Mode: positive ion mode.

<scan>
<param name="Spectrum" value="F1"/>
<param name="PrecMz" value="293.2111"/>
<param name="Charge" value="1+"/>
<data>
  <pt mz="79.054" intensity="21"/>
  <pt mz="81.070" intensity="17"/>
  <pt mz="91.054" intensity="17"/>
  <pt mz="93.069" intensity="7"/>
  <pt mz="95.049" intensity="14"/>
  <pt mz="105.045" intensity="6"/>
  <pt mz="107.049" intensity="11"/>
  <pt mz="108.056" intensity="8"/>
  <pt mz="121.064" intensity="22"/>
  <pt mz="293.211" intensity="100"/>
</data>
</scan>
Peaks explained: 121.064 C8H9O+, 91.054 C7H7+, 79.054 C6H7+. Ion formula C18H29O3+; adduct and structure open. (p = 1.00). RT = 3.4 min.
Possible structures for C18H28O3 [M+H]+ (probability): FA 18:4+1O, CCC=CCC1C(=O)C=CC1CCCCCCCC(=O)O, p=0.15; not listed, p=0.85

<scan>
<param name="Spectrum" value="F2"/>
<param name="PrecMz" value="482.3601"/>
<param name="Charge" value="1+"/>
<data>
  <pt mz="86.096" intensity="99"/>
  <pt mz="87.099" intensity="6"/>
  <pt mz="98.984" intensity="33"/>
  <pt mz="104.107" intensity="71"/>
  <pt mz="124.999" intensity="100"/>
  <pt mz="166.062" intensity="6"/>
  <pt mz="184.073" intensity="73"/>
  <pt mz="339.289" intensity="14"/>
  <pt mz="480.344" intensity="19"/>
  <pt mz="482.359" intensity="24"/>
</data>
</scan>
Peaks explained: 124.999 C2H6O4P+, 86.096 C5H12N+. C24H52NO6P, [M+H]+: LPC O-16:0 or an isomer (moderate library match). Class: ether lysophosphatidylcholine. RT = 3.4 min

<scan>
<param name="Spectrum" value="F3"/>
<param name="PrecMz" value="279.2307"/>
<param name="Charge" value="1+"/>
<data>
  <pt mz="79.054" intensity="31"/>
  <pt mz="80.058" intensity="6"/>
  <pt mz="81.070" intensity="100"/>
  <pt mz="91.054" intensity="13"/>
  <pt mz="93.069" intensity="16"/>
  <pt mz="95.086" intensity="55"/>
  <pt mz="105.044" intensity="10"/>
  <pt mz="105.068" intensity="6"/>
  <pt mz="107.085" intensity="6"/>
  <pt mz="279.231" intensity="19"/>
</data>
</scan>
Ion formula C18H31O2+; adduct and structure open. (p = 1.00). RT = 3.4 min

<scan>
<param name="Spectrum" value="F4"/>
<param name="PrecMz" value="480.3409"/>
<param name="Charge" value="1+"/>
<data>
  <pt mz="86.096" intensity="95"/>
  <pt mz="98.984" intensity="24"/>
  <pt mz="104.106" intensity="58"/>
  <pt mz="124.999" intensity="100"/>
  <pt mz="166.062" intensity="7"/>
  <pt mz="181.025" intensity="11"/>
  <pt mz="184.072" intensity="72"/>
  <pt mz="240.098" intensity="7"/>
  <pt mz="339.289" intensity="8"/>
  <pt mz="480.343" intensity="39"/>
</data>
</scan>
Fragment formulas: 184.072 C5H15NO4P+, 181.025 C5H10O5P+, 124.999 C2H6O4P+, 104.106 C5H14NO+, 98.984 H4O4P+, 86.096 C5H12N+. Ion C24H51NO6P+, likely [M+H]+ of C24H50NO6P; structure open. Class: Glycerophospholipids. (p = 0.96). RT = 3.5 min

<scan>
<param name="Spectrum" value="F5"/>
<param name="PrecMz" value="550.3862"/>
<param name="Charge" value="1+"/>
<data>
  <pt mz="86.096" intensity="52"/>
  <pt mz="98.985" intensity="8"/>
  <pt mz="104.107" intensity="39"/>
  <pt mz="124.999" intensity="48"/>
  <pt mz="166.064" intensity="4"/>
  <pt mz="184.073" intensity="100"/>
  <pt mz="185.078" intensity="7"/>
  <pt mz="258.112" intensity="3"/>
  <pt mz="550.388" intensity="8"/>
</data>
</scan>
Peaks explained: 184.073 C5H15NO4P+, 124.999 C2H6O4P+, 104.107 C5H14NO+, 86.096 C5H12N+. Lipid: LPC 20:1 (C28H56NO7P, [M+H]+). RT = 3.7 min

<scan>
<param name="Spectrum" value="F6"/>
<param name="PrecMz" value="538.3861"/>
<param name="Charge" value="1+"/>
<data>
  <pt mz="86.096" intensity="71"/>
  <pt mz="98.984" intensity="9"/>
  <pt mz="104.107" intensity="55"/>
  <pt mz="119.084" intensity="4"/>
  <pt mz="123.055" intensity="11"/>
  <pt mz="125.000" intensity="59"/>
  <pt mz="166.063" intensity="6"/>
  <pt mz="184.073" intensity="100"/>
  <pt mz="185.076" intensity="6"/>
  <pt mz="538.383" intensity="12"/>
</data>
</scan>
Fragment formulas: 184.073 C5H15NO4P+, 125.000 C2H6O4P+, 86.096 C5H12N+. lysophosphatidylcholine; LPC 19:0; C27H56NO7P; [M+H]+. RT = 3.7 min

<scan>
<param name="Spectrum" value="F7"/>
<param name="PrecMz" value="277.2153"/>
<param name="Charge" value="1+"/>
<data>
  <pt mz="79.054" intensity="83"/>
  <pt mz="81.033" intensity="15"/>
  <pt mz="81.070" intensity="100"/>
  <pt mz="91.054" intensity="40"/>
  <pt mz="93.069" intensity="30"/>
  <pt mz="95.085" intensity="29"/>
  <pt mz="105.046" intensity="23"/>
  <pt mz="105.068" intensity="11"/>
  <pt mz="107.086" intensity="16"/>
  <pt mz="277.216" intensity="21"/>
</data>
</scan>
Ion formula C18H29O2+; adduct and structure open. (p = 1.00). RT = 3.8 min

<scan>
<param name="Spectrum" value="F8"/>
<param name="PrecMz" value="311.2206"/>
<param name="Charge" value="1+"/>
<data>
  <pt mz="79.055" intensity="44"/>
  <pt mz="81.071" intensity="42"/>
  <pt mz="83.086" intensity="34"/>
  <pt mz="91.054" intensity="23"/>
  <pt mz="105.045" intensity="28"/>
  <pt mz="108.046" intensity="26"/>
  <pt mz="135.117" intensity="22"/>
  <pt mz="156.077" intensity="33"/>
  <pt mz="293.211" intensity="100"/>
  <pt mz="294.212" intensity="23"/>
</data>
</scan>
Ion formula C18H31O4+; adduct and structure open. (p = 0.95). RT = 3.8 min

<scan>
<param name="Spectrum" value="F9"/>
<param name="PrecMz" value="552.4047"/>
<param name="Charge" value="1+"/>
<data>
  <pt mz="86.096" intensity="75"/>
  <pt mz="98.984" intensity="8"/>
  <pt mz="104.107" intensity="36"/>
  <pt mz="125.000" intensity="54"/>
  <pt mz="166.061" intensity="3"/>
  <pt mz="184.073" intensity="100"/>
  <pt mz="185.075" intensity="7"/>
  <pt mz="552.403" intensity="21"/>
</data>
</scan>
[M+H]+ of LPC 20:0, C28H58NO7P (rule-based lipid annotation). RT = 3.9 min

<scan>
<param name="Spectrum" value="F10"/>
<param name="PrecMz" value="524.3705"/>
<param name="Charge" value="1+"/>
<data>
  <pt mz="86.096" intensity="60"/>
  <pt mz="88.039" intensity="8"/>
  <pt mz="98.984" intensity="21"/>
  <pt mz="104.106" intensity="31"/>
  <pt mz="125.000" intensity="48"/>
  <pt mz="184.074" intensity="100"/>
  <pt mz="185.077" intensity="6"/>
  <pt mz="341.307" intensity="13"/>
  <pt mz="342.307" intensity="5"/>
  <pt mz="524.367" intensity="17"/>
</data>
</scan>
Main product ions: 184.074 C5H15NO4P+, 125.000 C2H6O4P+, 104.106 C5H14NO+, 98.984 H4O4P+, 88.039 C3H6NO2+, 86.096 C5H12N+. [M+H]+ of LPC 18:0, C26H54NO7P (rule-based lipid annotation). RT = 3.9 min

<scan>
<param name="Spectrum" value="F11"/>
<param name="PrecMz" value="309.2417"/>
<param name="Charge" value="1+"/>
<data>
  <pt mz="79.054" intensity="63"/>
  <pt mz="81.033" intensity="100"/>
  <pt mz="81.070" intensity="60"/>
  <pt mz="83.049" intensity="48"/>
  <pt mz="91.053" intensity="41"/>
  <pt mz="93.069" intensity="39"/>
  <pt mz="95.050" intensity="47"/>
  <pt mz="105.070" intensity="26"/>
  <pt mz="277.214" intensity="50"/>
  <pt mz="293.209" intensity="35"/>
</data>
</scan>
Fragments: 277.214 C18H29O2+, 91.053 C7H7+, 83.049 C5H7O+, 81.070 C6H9+, 81.033 C5H5O+, 79.054 C6H7+. Ion formula C19H33O3+; adduct and structure open. (p = 1.00). RT = 3.9 min

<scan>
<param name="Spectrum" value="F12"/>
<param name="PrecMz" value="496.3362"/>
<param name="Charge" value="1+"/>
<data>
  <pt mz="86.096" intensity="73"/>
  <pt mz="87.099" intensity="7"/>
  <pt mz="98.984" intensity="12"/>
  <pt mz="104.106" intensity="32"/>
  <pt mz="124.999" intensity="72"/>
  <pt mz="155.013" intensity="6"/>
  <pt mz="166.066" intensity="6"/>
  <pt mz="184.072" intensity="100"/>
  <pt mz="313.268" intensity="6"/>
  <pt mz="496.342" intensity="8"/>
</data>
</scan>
Fragment formulas: 184.072 C5H15NO4P+, 124.999 C2H6O4P+, 104.106 C5H14NO+, 86.096 C5H12N+. Level 3: C24H51NO7P | [M]+ | LPC 16:0 or isomer. RT = 4.0 min

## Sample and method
Sample origin: Mus musculus
MS platform: maXis
Material: heart tissue
Health: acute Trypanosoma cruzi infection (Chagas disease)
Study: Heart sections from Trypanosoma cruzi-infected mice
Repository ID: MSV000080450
